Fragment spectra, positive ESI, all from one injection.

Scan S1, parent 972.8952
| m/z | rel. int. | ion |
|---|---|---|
| 575.5025 | 1 | C37H67O4+ |
| 577.5167 | 1 |  |
| 601.5172 | 6 | C39H69O4+ |
| 602.5201 | 1 |  |
| 603.5331 | 11 | C39H71O4+ |
| 625.5143 | 1 |  |
| 631.5616 | 1 |  |
| 671.5929 | 2 | C44H79O4+ |
| 672.5975 | 1 |  |
| 673.6101 | 19 | C44H81O4+ |
| 674.6158 | 1 |  |
| 675.6265 | 6 | C44H83O4+ |
| 677.6385 | 1 |  |
| 699.6281 | 2 | C46H83O4+ |
| 701.6345 | 1 |  |
| 912.8029 | 1 |  |
| 937.8188 | 13 |  |
| 955.8688 | 2 | C62H115O6+ loss of NH3 |
| 972.8907 | 100 | C62H118NO6+ precursor |
-> Lipid: TG 59:3 (C62H114O6, [M+NH4]+). Elutes at 665 s.

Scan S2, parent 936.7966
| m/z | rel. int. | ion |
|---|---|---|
| 269.2230 | 1 |  |
| 287.2377 | 1 | C20H31O+ |
| 313.2526 | 2 | C22H33O+ |
| 313.2724 | 1 | C19H37O3+ |
| 337.2757 | 1 |  |
| 339.2901 | 2 | C21H39O3+ |
| 549.4835 | 1 | C35H65O4+ |
| 563.5065 | 1 |  |
| 575.5048 | 7 | C37H67O4+ |
| 577.5204 | 6 | C37H69O4+ |
| 589.5176 | 10 | C38H69O4+ |
| 591.5356 | 8 | C38H71O4+ |
| 599.5060 | 1 | C39H67O4+ |
| 601.5168 | 5 | C39H69O4+ |
| 603.5353 | 6 | C39H71O4+ |
| 615.5366 | 6 |  |
| 617.5525 | 1 |  |
| 623.5016 | 2 | C41H67O4+ |
| 625.5190 | 9 | C41H69O4+ |
| 627.5389 | 9 |  |
| 629.5506 | 1 | C41H73O4+ |
| 632.6347 | 2 | C42H82NO2+ |
| 637.5173 | 4 | C42H69O4+ |
| 639.5322 | 4 | C42H71O4+ |
| 649.5175 | 5 | C43H69O4+ |
| 651.5361 | 12 | C43H71O4+ |
| 653.5451 | 1 | C43H73O4+ |
| 854.7288 | 11 | C55H98O6+• |
| 878.7280 | 1 | C56H96NO6+ loss of C4H10 |
| 889.7662 | 1 | C59H101O5+ loss of CH5NO |
| 901.7634 | 1 | C60H101O5+ loss of H2O + NH3 |
| 907.7744 | 1 | C59H103O6+ loss of CH3N |
| 918.8642 | 3 |  |
| 919.7746 | 6 | C60H103O6+ loss of NH3 |
| 924.8226 | 1 |  |
| 936.8005 | 100 | C60H106NO6+ precursor |
-> The ion is C60H106NO6+. Likely class: Glycerolipids. Confidence 0.98. Elutes at 619 s.

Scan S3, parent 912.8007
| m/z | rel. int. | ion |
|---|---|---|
| 88.1124 | 2 |  |
| 337.2739 | 1 |  |
| 339.2885 | 2 |  |
| 575.5038 | 2 |  |
| 599.5043 | 3 |  |
| 601.5189 | 100 | C39H69O4+ |
| 603.5342 | 30 | C39H71O4+ |
| 613.4815 | 6 | C39H65O5+ |
| 615.4973 | 3 |  |
| 625.5226 | 1 |  |
| 873.6949 | 8 |  |
| 877.7280 | 3 |  |
| 895.7374 | 25 |  |
-> C58H106NO6+; most likely C58H102O6 as [M+NH4]+. No structure assigned. Likely class: Glycerolipids. Confidence 0.98. Elutes at 589 s.

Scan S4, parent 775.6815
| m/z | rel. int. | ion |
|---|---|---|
| 155.1420 | 1 | C10H19O+ |
| 184.0734 | 1 | C9H12O4+• |
| 239.2372 | 1 | C16H31O+ |
| 245.2230 | 1 |  |
| 257.2090 | 1 | C15H29O3+ |
| 263.2371 | 1 | C18H31O+ |
| 265.2613 | 1 |  |
| 313.2724 | 1 | C19H37O3+ |
| 445.4035 | 1 | C30H53O2+ |
| 473.4311 | 1 |  |
| 491.4019 | 1 |  |
| 493.4246 | 7 | C31H57O4+ |
| 495.4402 | 11 | C31H59O4+ |
| 519.4405 | 9 | C33H59O4+ |
| 521.4518 | 2 |  |
| 529.4952 | 1 | C36H65O2+ |
| 547.4696 | 5 | C35H63O4+ |
| 549.4912 | 1 |  |
| 575.5043 | 8 | C37H67O4+ |
| 577.5205 | 2 | C37H69O4+ |
| 603.5364 | 5 | C39H71O4+ |
| 605.5579 | 1 |  |
| 697.7180 | 1 |  |
| 757.6702 | 7 | C49H89O5+ loss of H2O |
| 773.1713 | 1 |  |
| 775.6805 | 100 | C49H91O6+ precursor |
-> C49H91O6+; most likely C49H90O6 as [M+H]+. No structure assigned. Likely class: Glycerolipids. Confidence 0.99. Elutes at 593 s.

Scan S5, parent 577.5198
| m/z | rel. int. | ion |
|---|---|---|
| 55.0570 | 2 |  |
| 57.0729 | 4 |  |
| 67.0563 | 3 |  |
| 69.0721 | 4 |  |
| 71.0877 | 4 |  |
| 79.0554 | 1 |  |
| 81.0717 | 5 |  |
| 83.0871 | 5 |  |
| 85.1025 | 3 |  |
| 93.0709 | 1 | C7H9+ |
| 95.0867 | 7 |  |
| 97.1022 | 4 | C7H13+ |
| 99.1176 | 1 | C7H15+ |
| 107.0861 | 1 | C8H11+ |
| 109.1022 | 5 | C8H13+ |
| 111.1175 | 2 | C8H15+ |
| 121.1015 | 6 | C9H13+ |
| 123.1172 | 5 | C9H15+ |
| 125.1326 | 1 | C9H17+ |
| 135.1173 | 6 | C10H15+ |
| 137.1326 | 3 | C10H17+ |
| 139.1116 | 1 | C9H15O+ |
| 149.1324 | 3 | C11H17+ |
| 151.1480 | 2 | C11H19+ |
| 153.1274 | 1 | C10H17O+ |
| 163.1478 | 1 | C12H19+ |
| 165.1636 | 2 | C12H21+ |
| 177.1641 | 1 | C13H21+ |
| 221.2265 | 1 | C16H29+ |
| 239.2374 | 11 | C16H31O+ |
| 247.2424 | 5 | C18H31+ |
| 265.2533 | 13 | C18H33O+ |
| 313.2737 | 2 | C19H37O3+ |
| 321.2786 | 1 | C21H37O2+ |
| 575.6647 | 7 |  |
| 577.5189 | 100 | C37H69O4+ precursor |
-> The ion is C37H69O4+. Likely class: Glycerolipids. Confidence 1.00. Elutes at 635 s.

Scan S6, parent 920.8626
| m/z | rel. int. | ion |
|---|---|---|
| 88.0757 | 2 |  |
| 88.1128 | 33 |  |
| 264.2675 | 1 |  |
| 575.4962 | 1 |  |
| 577.5201 | 2 | C37H69O4+ |
| 578.5185 | 2 |  |
| 591.5377 | 1 |  |
| 599.5007 | 1 |  |
| 601.5195 | 1 |  |
| 603.5266 | 2 |  |
| 604.5375 | 2 |  |
| 614.6301 | 1 |  |
| 615.5351 | 2 |  |
| 617.5499 | 2 |  |
| 627.5312 | 1 |  |
| 632.6299 | 1 |  |
| 636.6264 | 1 |  |
| 860.7786 | 1 |  |
| 903.8929 | 1 |  |
| 917.8765 | 1 |  |
| 920.8615 | 100 | C58H114NO6+ precursor |
-> The ion is C58H114NO6+. Likely class: Glycerolipids. Confidence 0.97. Elutes at 635 s.

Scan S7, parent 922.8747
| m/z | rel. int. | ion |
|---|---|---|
| 509.4579 | 1 |  |
| 523.4726 | 4 | C33H63O4+ |
| 537.4874 | 4 | C34H65O4+ |
| 551.5027 | 14 | C35H67O4+ |
| 565.5179 | 2 | C36H69O4+ |
| 579.5338 | 4 | C37H71O4+ |
| 593.5497 | 1 |  |
| 601.5179 | 1 |  |
| 607.5641 | 2 | C39H75O4+ |
| 621.5807 | 10 | C40H77O4+ |
| 635.5963 | 3 | C41H79O4+ |
| 649.6121 | 34 | C42H81O4+ |
| 663.6286 | 6 | C43H83O4+ |
| 677.6444 | 7 | C44H85O4+ |
| 705.6777 | 1 |  |
| 837.6788 | 1 |  |
| 919.9039 | 1 |  |
| 922.8793 | 100 | C58H116NO6+ precursor |
-> [M+NH4]+ of TG 55:0, C58H112O6 (rule-based lipid annotation). Sum composition; the individual chains are not resolved. Elutes at 684 s.

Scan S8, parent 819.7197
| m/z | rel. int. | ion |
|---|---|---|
| 262.2252 | 1 |  |
| 337.2773 | 1 |  |
| 517.4238 | 2 |  |
| 518.4307 | 2 |  |
| 519.4371 | 8 |  |
| 520.4417 | 4 |  |
| 521.4518 | 14 | C28H61N2O6+ |
| 522.4562 | 9 |  |
| 523.4630 | 8 |  |
| 524.4642 | 4 | C32H62NO4+ |
| 543.4410 | 1 |  |
| 544.4462 | 1 |  |
| 545.4523 | 4 |  |
| 546.4550 | 4 | C34H60NO4+ |
| 547.4655 | 3 | C30H63N2O6+ |
| 548.4671 | 3 | C34H62NO4+ |
| 549.4794 | 2 | C30H65N2O6+ |
| 550.4797 | 1 | C34H64NO4+ |
| 571.4708 | 1 | C32H63N2O6+ |
| 572.4734 | 1 |  |
| 573.4835 | 3 |  |
| 574.4866 | 3 |  |
| 575.4981 | 3 | C32H67N2O6+ |
| 576.4999 | 2 | C36H66NO4+ |
| 577.5114 | 1 | C32H69N2O6+ |
| 578.5124 | 2 | C36H68NO4+ |
| 599.5004 | 3 | C34H67N2O6+ |
| 600.5062 | 1 |  |
| 601.5110 | 6 | C34H69N2O6+ |
| 602.5168 | 6 | C38H68NO4+ |
| 603.5273 | 2 | C34H71N2O6+ |
| 604.5264 | 2 | C38H70NO4+ |
| 784.6874 | 2 |  |
| 802.6920 | 9 | C50H92NO6+ loss of NH3 |
| 816.6887 | 1 |  |
| 819.7177 | 100 | C50H95N2O6+ precursor |
-> The ion is C50H95N2O6+. Another ion of the same compound would help confirm this. Confidence 0.92. Elutes at 583 s.

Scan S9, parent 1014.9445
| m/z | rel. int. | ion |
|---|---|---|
| 263.2380 | 1 |  |
| 339.2884 | 1 |  |
| 453.4335 | 1 |  |
| 575.5028 | 3 | C37H67O4+ |
| 577.5178 | 1 |  |
| 601.5184 | 14 | C39H69O4+ |
| 603.5366 | 3 | C39H71O4+ |
| 629.5489 | 2 | C41H73O4+ |
| 687.6303 | 1 |  |
| 691.6586 | 2 | C45H87O4+ |
| 713.6456 | 3 | C47H85O4+ |
| 715.6597 | 19 | C47H87O4+ |
| 717.6753 | 19 | C47H89O4+ |
| 719.6907 | 1 |  |
| 741.6805 | 3 |  |
| 743.6910 | 2 | C49H91O4+ |
| 956.8788 | 1 |  |
| 979.9067 | 1 |  |
| 997.9168 | 3 | C65H121O6+ loss of NH3 |
| 1011.6639 | 1 |  |
| 1014.9426 | 100 | C65H124NO6+ precursor |
-> Lipid: TG 62:3 (C65H120O6, [M+NH4]+). Elutes at 698 s.

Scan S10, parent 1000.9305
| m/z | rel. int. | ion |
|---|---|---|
| 263.2377 | 1 | C18H31O+ |
| 573.4949 | 1 |  |
| 575.5028 | 3 | C37H67O4+ |
| 576.5207 | 1 | C33H70NO6+ |
| 577.5126 | 1 |  |
| 589.5192 | 1 | C38H69O4+ |
| 601.5190 | 7 | C39H69O4+ |
| 603.5334 | 4 | C39H71O4+ |
| 604.5541 | 1 | C35H74NO6+ |
| 629.5495 | 1 | C41H73O4+ |
| 699.6231 | 2 | C46H83O4+ |
| 701.6449 | 13 | C46H85O4+ |
| 702.6542 | 1 |  |
| 703.6611 | 10 | C46H87O4+ |
| 705.6801 | 1 |  |
| 713.6434 | 1 | C47H85O4+ |
| 715.6525 | 1 |  |
| 727.6607 | 4 | C48H87O4+ |
| 727.6888 | 1 |  |
| 729.6724 | 1 | C48H89O4+ |
| 940.8292 | 1 |  |
| 942.8530 | 2 | C60H112NO6+ loss of C4H10 |
| 949.8563 | 3 |  |
| 983.9001 | 2 | C64H119O6+ loss of NH3 |
| 1000.9223 | 100 | C64H122NO6+ precursor |
-> [M+NH4]+ of TG 61:3, C64H118O6 (rule-based lipid annotation). Elutes at 691 s.

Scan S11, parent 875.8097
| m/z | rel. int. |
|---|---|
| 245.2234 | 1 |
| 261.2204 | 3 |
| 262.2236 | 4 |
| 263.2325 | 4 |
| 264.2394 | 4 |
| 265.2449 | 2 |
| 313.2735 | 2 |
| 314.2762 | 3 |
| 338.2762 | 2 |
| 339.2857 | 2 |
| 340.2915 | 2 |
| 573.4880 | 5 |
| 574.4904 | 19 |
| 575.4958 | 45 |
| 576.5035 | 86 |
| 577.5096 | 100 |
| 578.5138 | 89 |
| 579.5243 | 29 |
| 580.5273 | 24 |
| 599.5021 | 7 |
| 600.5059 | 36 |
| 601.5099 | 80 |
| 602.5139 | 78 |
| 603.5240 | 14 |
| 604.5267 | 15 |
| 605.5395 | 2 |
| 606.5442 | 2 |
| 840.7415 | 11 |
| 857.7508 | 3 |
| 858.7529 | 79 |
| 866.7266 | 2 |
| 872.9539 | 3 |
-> No confident match or formula. Elutes at 614 s.

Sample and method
Sample origin: Homo sapiens
Preparation in this study: Serum lipid extraction.
Material: serum
Method: LC-QTOF positive mode
Clinical group: benign multiple sclerosis
Dataset: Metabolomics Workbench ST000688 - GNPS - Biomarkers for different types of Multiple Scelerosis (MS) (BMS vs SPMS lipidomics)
